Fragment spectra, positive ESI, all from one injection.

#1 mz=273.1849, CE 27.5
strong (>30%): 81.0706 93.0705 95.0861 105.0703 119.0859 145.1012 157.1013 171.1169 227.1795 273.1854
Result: Ion formula C18H25O2+; adduct and structure open. (p = 1.00).
Annotated peaks: 273.1854 C18H25O2+ (precursor); 227.1795 C17H23+; 171.1169 C13H15+; 157.1013 C12H13+; 145.1012 C11H13+; 119.0859 C9H11+; 105.0703 C8H9+; 95.0861 C7H11+; 93.0705 C7H9+; 81.0706 C6H9+

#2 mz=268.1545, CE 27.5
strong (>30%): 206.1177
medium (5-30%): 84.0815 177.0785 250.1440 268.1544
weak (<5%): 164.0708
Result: Best ion formula, uncertain: C14H22NO4+. (p = 0.67).
Annotated peaks: 268.1544 C14H22NO4+ (precursor); 250.1440 C14H20NO3+; 206.1177 C12H16NO2+; 177.0785 C10H11NO2+•; 84.0815 C5H10N+

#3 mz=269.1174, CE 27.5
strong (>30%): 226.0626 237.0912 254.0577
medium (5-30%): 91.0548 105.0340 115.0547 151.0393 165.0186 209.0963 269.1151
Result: Ion formula C17H17O3+; adduct and structure open. (p = 0.98).
Annotated peaks: 269.1151 C17H17O3+ (precursor); 237.0912 C16H13O2+; 226.0626 C14H10O3+•; 209.0963 C15H13O+; 151.0393 C8H7O3+; 115.0547 C9H7+; 105.0340 C7H5O+; 91.0548 C7H7+

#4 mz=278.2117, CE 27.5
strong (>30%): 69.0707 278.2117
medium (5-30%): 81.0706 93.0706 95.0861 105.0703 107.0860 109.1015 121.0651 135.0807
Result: Ion formula C17H28NO2+; adduct and structure open. (p = 0.98).
Annotated peaks: 278.2117 C17H28NO2+ (precursor); 135.0807 C9H11O+; 121.0651 C8H9O+; 109.1015 C8H13+; 107.0860 C8H11+; 105.0703 C8H9+; 95.0861 C7H11+; 93.0706 C7H9+; 81.0706 C6H9+; 69.0707 C5H9+

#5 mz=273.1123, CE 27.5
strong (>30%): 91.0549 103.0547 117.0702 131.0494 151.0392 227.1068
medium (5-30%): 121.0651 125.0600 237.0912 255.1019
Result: Ion formula C16H17O4+; adduct and structure open. (p = 1.00).
Annotated peaks: 255.1019 C16H15O3+; 237.0912 C16H13O2+; 227.1068 C15H15O2+; 151.0392 C8H7O3+; 131.0494 C9H7O+; 125.0600 C7H9O2+; 121.0651 C8H9O+; 117.0702 C9H9+; 103.0547 C8H7+; 91.0549 C7H7+

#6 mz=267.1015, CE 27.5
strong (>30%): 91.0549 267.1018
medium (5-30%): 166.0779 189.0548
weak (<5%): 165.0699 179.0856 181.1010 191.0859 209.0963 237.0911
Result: Ion formula C17H15O3+; adduct and structure open. (p = 0.99).
Annotated peaks: 267.1018 C17H15O3+ (precursor); 237.0911 C16H13O2+; 189.0548 C11H9O3+; 165.0699 C13H9+; 91.0549 C7H7+

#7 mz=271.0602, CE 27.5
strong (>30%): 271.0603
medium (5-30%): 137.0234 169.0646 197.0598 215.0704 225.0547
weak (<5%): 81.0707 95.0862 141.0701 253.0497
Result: [M+H]+ of C15H10O5. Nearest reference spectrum sulfuretin, O=C1C(=Cc2ccc(O)c(O)c2)Oc2cc(O)ccc21; the fit is partial, so an isomer is as likely. Ambiguous: 7,3',4'-Trihydroxyflavone (O=c1cc(-c2ccc(O)c(O)c2)oc2cc(O)ccc12) fits too.
Annotated peaks: 271.0603 C15H11O5+ (precursor); 253.0497 C15H9O4+; 225.0547 C14H9O3+; 215.0704 C13H11O3+; 197.0598 C13H9O2+; 169.0646 C12H9O+; 141.0701 C11H9+; 137.0234 C7H5O3+

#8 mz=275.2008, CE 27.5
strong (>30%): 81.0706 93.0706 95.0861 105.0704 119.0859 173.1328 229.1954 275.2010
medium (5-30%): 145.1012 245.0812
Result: Ion formula C18H27O2+; adduct and structure open. (p = 1.00).
Annotated peaks: 275.2010 C18H27O2+ (precursor); 229.1954 C17H25+; 173.1328 C13H17+; 145.1012 C11H13+; 119.0859 C9H11+; 105.0704 C8H9+; 95.0861 C7H11+; 93.0706 C7H9+; 81.0706 C6H9+

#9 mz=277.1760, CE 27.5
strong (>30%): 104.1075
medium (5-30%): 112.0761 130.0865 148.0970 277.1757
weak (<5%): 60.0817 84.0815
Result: Ion formula C12H25N2O5+; adduct and structure open. (p = 0.91).
Annotated peaks: 277.1757 C12H25N2O5+ (precursor); 148.0970 C6H14NO3+; 130.0865 C6H12NO2+; 112.0761 C6H10NO+; 104.1075 C5H14NO+; 60.0817 C3H10N+

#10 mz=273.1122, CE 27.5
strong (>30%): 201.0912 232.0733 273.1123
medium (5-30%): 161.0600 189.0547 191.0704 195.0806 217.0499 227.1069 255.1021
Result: Ion formula C16H17O4+; adduct and structure open. (p = 0.96).
Annotated peaks: 273.1123 C16H17O4+ (precursor); 255.1021 C16H15O3+; 232.0733 C13H12O4+•; 227.1069 C15H15O2+; 217.0499 C12H9O4+; 201.0912 C13H13O2+; 195.0806 C14H11O+; 191.0704 C11H11O3+; 189.0547 C11H9O3+; 161.0600 C10H9O2+

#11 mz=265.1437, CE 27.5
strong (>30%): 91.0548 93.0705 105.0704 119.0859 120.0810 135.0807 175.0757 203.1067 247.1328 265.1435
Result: Precursor ion composition C15H21O4+; no structure assigned.
Annotated peaks: 265.1435 C15H21O4+ (precursor); 247.1328 C15H19O3+; 203.1067 C13H15O2+; 175.0757 C11H11O2+; 135.0807 C9H11O+; 119.0859 C9H11+; 105.0704 C8H9+; 93.0705 C7H9+; 91.0548 C7H7+

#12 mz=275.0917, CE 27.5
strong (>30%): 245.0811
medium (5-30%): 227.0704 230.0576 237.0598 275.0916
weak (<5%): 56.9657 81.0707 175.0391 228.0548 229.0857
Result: C15H15O5+; most likely C15H14O5 as [M+H]+. No structure assigned. (p = 0.91).
Annotated peaks: 275.0916 C15H15O5+ (precursor); 245.0811 C14H13O4+; 227.0704 C14H11O3+; 81.0707 C6H9+

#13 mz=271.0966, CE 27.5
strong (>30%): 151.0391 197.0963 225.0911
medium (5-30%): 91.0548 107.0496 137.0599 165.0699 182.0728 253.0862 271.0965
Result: C16H15O4+; most likely C16H14O4 as [M+H]+. No structure assigned. (p = 0.91).
Annotated peaks: 271.0965 C16H15O4+ (precursor); 253.0862 C16H13O3+; 225.0911 C15H13O2+; 197.0963 C14H13O+; 182.0728 C13H10O+•; 165.0699 C13H9+; 151.0391 C8H7O3+; 137.0599 C8H9O2+; 107.0496 C7H7O+; 91.0548 C7H7+
Structure candidates for C16H14O4 [M+H]+, most likely first: 9% 3-hydroxy-7-methoxy-2-phenyl-2,3-dihydrochromen-4-one, COc1ccc2c(c1)OC(c1ccccc1)C(O)C2=O; 5% 3-hydroxy-7-methoxy-3-phenyl-2H-chromen-4-one, COc1ccc2c(c1)OCC(O)(c1ccccc1)C2=O; 86% not listed

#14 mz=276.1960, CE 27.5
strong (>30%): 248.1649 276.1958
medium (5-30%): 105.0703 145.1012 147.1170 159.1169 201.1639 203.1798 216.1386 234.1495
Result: Ion formula C17H26NO2+; adduct and structure open. (p = 0.96).
Annotated peaks: 276.1958 C17H26NO2+ (precursor); 248.1649 C15H22NO2+; 234.1495 C14H20NO2+; 216.1386 C14H18NO+; 203.1798 C15H23+; 201.1639 C15H21+; 159.1169 C12H15+; 147.1170 C11H15+; 145.1012 C11H13+; 105.0703 C8H9+

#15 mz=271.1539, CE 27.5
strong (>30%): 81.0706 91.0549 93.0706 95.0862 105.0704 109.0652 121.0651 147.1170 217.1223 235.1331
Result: Ion formula C14H23O5+; adduct and structure open. (p = 0.99).
Annotated peaks: 235.1331 C14H19O3+; 217.1223 C14H17O2+; 147.1170 C11H15+; 121.0651 C8H9O+; 109.0652 C7H9O+; 105.0704 C8H9+; 95.0862 C7H11+; 93.0706 C7H9+; 91.0549 C7H7+; 81.0706 C6H9+

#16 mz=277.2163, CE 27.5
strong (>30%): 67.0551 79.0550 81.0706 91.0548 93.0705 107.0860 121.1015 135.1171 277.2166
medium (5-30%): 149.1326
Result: Ion formula C18H29O2+; adduct and structure open. Likely class: Fatty Acyls. (p = 1.00).
Annotated peaks: 277.2166 C18H29O2+ (precursor); 149.1326 C11H17+; 135.1171 C10H15+; 121.1015 C9H13+; 107.0860 C8H11+; 93.0705 C7H9+; 91.0548 C7H7+; 81.0706 C6H9+; 79.0550 C6H7+; 67.0551 C5H7+

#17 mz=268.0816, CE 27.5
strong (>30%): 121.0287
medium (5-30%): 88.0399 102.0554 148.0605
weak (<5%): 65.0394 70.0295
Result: C12H14NO6+; most likely C12H13NO6 as [M+H]+. No structure assigned. (p = 0.97).
Annotated peaks: 148.0605 C5H10NO4+; 121.0287 C7H5O2+; 102.0554 C4H8NO2+; 88.0399 C3H6NO2+
Structure candidates for C12H13NO6 [M+H]+, most likely first: 28% 2-[(2-hydroxybenzoyl)amino]pentanedioic acid, O=C(O)CCC(NC(=O)c1ccccc1O)C(=O)O; 7% 2-[(4-hydroxybenzoyl)amino]pentanedioic acid, O=C(O)CCC(NC(=O)c1ccc(O)cc1)C(=O)O; 65% not listed

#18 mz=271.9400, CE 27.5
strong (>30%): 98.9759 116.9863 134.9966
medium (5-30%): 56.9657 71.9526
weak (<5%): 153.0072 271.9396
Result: Unassigned.

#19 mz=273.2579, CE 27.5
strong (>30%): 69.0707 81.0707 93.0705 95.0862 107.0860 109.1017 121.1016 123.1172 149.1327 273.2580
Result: Ion formula C20H33+; adduct and structure open. (p = 1.00).
Annotated peaks: 273.2580 C20H33+ (precursor); 149.1327 C11H17+; 123.1172 C9H15+; 121.1016 C9H13+; 109.1017 C8H13+; 107.0860 C8H11+; 95.0862 C7H11+; 93.0705 C7H9+; 81.0707 C6H9+; 69.0707 C5H9+

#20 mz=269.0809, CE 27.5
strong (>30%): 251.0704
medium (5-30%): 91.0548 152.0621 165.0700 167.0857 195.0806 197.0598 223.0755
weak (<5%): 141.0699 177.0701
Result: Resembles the [M+H]+ spectrum of Alternaphenol B (Cc1cc(O)c2c(=O)c3c(O)cccc3c(=O)oc2c1, m/z 271.0601); the precursor differs by +CH2 -O. So [M+H]+ of C16H12O4. Treat the relationship as a lead only. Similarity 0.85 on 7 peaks.
Annotated peaks: 251.0704 C16H11O3+; 223.0755 C15H11O2+; 197.0598 C13H9O2+; 195.0806 C14H11O+; 167.0857 C13H11+; 141.0699 C11H9+

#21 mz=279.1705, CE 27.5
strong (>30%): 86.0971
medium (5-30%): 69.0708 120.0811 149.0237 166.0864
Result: C15H23N2O3+; most likely C15H22N2O3 as [M+H]+. No structure assigned. (p = 1.00).
Annotated peaks: 166.0864 C9H12NO2+; 149.0237 C8H5O3+; 120.0811 C8H10N+; 86.0971 C5H12N+; 69.0708 C5H9+
Structure candidates for C15H22N2O3 [M+H]+, most likely first: 17% H-Ile-Phe, CCC(C)C(N)C(=O)NC(Cc1ccccc1)C(=O)O; 6% H-Leu-Phe-OH, CC(C)CC(N)C(=O)NC(Cc1ccccc1)C(=O)O; 77% not listed

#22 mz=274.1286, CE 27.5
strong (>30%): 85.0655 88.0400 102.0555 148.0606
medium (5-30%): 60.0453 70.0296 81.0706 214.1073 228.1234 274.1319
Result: C12H20NO6+; most likely C12H19NO6 as [M+H]+. No structure assigned. Likely class: Carboxylic acids and derivatives. (p = 0.95).
Annotated peaks: 274.1319 C12H20NO6+ (precursor); 228.1234 C11H18NO4+; 214.1073 C10H16NO4+; 148.0606 C5H10NO4+; 102.0555 C4H8NO2+; 88.0400 C3H6NO2+; 85.0655 C5H9O+; 81.0706 C6H9+; 70.0296 C3H4NO+; 60.0453 C2H6NO+
Structure candidates for C12H19NO6 [M+H]+, most likely first: 21% 2-[[2-(oxan-2-yl)acetyl]amino]pentanedioic acid, O=C(O)CCC(NC(=O)CC1CCCCO1)C(=O)O; 79% not listed

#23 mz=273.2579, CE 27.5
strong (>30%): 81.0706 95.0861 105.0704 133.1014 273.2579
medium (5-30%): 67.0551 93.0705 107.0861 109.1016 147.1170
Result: Ion formula C20H33+; adduct and structure open. (p = 1.00).
Annotated peaks: 273.2579 C20H33+ (precursor); 147.1170 C11H15+; 133.1014 C10H13+; 109.1016 C8H13+; 107.0861 C8H11+; 105.0704 C8H9+; 95.0861 C7H11+; 93.0705 C7H9+; 81.0706 C6H9+; 67.0551 C5H7+

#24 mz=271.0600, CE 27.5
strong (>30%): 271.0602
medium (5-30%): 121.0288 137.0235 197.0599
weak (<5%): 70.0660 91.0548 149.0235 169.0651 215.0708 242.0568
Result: C15H10O5, seen as [M+H]+. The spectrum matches 3,7,4'-Trihydroxyflavone, O=c1c(O)c(-c2ccc(O)cc2)oc2cc(O)ccc12 (MSI level 2). Alternative with the same formula: 6,7,3'-Trihydroxyflavone (O=c1cc(-c2cccc(O)c2)oc2cc(O)c(O)cc12).
Annotated peaks: 271.0602 C15H11O5+ (precursor); 242.0568 C14H10O4+•; 215.0708 C13H11O3+; 197.0599 C13H9O2+; 169.0651 C12H9O+; 149.0235 C8H5O3+; 137.0235 C7H5O3+; 121.0288 C7H5O2+

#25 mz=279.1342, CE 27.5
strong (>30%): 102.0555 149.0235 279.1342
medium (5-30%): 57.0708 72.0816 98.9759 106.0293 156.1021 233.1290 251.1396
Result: C14H19N2O4+; most likely C14H18N2O4 as [M+H]+. No structure assigned. (p = 0.77).
Annotated peaks: 279.1342 C14H19N2O4+ (precursor); 251.1396 C13H19N2O3+; 233.1290 C13H17N2O2+; 156.1021 C8H14NO2+; 149.0235 C8H5O3+; 106.0293 C6H4NO+; 102.0555 C4H8NO2+; 72.0816 C4H10N+; 57.0708 C4H9+

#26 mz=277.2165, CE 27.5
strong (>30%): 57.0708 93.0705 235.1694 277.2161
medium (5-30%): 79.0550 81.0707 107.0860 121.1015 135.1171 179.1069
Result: Ion formula C18H29O2+; adduct and structure open. (p = 1.00).
Annotated peaks: 277.2161 C18H29O2+ (precursor); 235.1694 C15H23O2+; 179.1069 C11H15O2+; 135.1171 C10H15+; 121.1015 C9H13+; 107.0860 C8H11+; 93.0705 C7H9+; 81.0707 C6H9+; 79.0550 C6H7+; 57.0708 C4H9+

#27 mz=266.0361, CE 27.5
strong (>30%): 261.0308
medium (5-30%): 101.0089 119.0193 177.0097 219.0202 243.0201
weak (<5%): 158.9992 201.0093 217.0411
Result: No confident match or formula.

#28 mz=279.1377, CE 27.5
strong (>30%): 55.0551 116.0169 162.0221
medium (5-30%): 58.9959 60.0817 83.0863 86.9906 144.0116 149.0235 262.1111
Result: Ion formula C11H23N2O4S+; adduct and structure open. (p = 0.99).
Annotated peaks: 262.1111 C11H20NO4S+; 162.0221 C5H8NO3S+; 149.0235 C8H5O3+; 144.0116 C5H6NO2S+; 116.0169 C4H6NOS+; 86.9906 C3H3OS+; 83.0863 C6H11+; 60.0817 C3H10N+; 58.9959 C2H3S+; 55.0551 C4H7+

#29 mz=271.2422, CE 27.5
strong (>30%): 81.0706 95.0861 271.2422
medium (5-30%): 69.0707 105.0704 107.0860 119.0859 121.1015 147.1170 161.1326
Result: Ion formula C20H31+; adduct and structure open. (p = 1.00).
Annotated peaks: 271.2422 C20H31+ (precursor); 161.1326 C12H17+; 147.1170 C11H15+; 121.1015 C9H13+; 119.0859 C9H11+; 107.0860 C8H11+; 105.0704 C8H9+; 95.0861 C7H11+; 81.0706 C6H9+; 69.0707 C5H9+

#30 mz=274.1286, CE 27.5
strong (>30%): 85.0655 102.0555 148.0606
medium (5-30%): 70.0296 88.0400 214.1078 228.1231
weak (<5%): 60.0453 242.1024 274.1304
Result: C12H20NO6+; most likely C12H19NO6 as [M+H]+. No structure assigned. (p = 0.95).
Annotated peaks: 274.1304 C12H20NO6+ (precursor); 242.1024 C11H16NO5+; 228.1231 C11H18NO4+; 214.1078 C10H16NO4+; 148.0606 C5H10NO4+; 102.0555 C4H8NO2+; 88.0400 C3H6NO2+; 85.0655 C5H9O+; 70.0296 C3H4NO+; 60.0453 C2H6NO+
Structure candidates for C12H19NO6 [M+H]+, most likely first: 21% 2-[[2-(oxan-2-yl)acetyl]amino]pentanedioic acid, O=C(O)CCC(NC(=O)CC1CCCCO1)C(=O)O; 79% not listed

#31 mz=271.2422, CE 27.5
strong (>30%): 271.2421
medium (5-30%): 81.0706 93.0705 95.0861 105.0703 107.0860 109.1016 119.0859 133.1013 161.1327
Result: Ion formula C20H31+; adduct and structure open. (p = 1.00).
Annotated peaks: 271.2421 C20H31+ (precursor); 161.1327 C12H17+; 133.1013 C10H13+; 119.0859 C9H11+; 109.1016 C8H13+; 107.0860 C8H11+; 105.0703 C8H9+; 95.0861 C7H11+; 93.0705 C7H9+; 81.0706 C6H9+

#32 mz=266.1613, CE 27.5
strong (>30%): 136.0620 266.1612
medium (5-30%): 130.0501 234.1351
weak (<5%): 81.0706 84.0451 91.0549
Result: C12H20N5O2+; most likely C12H19N5O2 as [M+H]+. No structure assigned. (p = 0.98).
Annotated peaks: 266.1612 C12H20N5O2+ (precursor); 234.1351 C11H16N5O+; 136.0620 C5H6N5+; 84.0451 C4H6NO+

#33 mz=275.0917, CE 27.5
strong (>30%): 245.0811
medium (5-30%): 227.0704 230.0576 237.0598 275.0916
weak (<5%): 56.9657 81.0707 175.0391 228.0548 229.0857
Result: C15H15O5+; most likely C15H14O5 as [M+H]+. No structure assigned. (p = 0.91).
Annotated peaks: 275.0916 C15H15O5+ (precursor); 245.0811 C14H13O4+; 227.0704 C14H11O3+; 81.0707 C6H9+

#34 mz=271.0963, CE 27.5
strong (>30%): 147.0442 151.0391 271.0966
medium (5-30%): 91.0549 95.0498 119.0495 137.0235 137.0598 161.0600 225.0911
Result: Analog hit: 7-methoxy-2-phenyl-3,4-dihydro-2H-1-benzopyran-4-one | COc1ccc2c(c1)OC(c1ccccc1)CC2=O | [M+H]+ | delta +15.9949 | +O. Formula C16H14O4, [M+H]+. Suggests an extra oxygen (hydroxylated or oxidized form). The formula is firmer than the structure.
Annotated peaks: 271.0966 C16H15O4+ (precursor); 225.0911 C15H13O2+; 151.0391 C8H7O3+; 147.0442 C9H7O2+; 137.0598 C8H9O2+; 119.0495 C8H7O+; 95.0498 C6H7O+; 91.0549 C7H7+

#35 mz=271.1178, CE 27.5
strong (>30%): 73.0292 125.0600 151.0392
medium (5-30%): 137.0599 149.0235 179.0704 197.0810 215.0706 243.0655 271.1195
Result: C13H19O6+; most likely C13H18O6 as [M+H]+. No structure assigned. (p = 0.94).
Annotated peaks: 271.1195 C13H19O6+ (precursor); 197.0810 C10H13O4+; 179.0704 C10H11O3+; 151.0392 C8H7O3+; 149.0235 C8H5O3+; 137.0599 C8H9O2+; 125.0600 C7H9O2+; 73.0292 C3H5O2+
Structure candidates for C13H18O6 [M+H]+, most likely first: 18% COc1cc(C(=O)CCOCC(O)CO)ccc1O (in silico); 82% not listed

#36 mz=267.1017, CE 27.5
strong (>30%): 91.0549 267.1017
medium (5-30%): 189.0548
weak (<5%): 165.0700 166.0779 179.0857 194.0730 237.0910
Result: Ion formula C17H15O3+; adduct and structure open. (p = 0.99).
Annotated peaks: 267.1017 C17H15O3+ (precursor); 237.0910 C16H13O2+; 189.0548 C11H9O3+; 165.0700 C13H9+; 91.0549 C7H7+

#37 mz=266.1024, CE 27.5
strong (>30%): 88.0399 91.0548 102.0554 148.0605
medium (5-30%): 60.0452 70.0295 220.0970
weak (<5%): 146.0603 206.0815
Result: C13H16NO5+; most likely C13H15NO5 as [M+H]+. No structure assigned. (p = 0.99).
Annotated peaks: 220.0970 C12H14NO3+; 148.0605 C5H10NO4+; 102.0554 C4H8NO2+; 91.0548 C7H7+; 88.0399 C3H6NO2+; 70.0295 C3H4NO+; 60.0452 C2H6NO+

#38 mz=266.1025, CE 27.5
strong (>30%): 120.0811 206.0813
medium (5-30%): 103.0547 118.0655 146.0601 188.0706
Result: C13H16NO5+; most likely C13H15NO5 as [M+H]+. No structure assigned. (p = 0.99).
Annotated peaks: 206.0813 C11H12NO3+; 188.0706 C11H10NO2+; 146.0601 C9H8NO+; 120.0811 C8H10N+; 118.0655 C8H8N+; 103.0547 C8H7+
Structure candidates for C13H15NO5 [M+H]+, most likely first: 45% COC(=O)C(Cc1ccccc1)NC(=O)CC(=O)O; 55% not listed

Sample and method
Source given for the study: Amorpha fruticosa
MS platform: Q Exactive
Title: Reference metabolome of Amorpha fruticosa, several tissues, redundant spectra removed
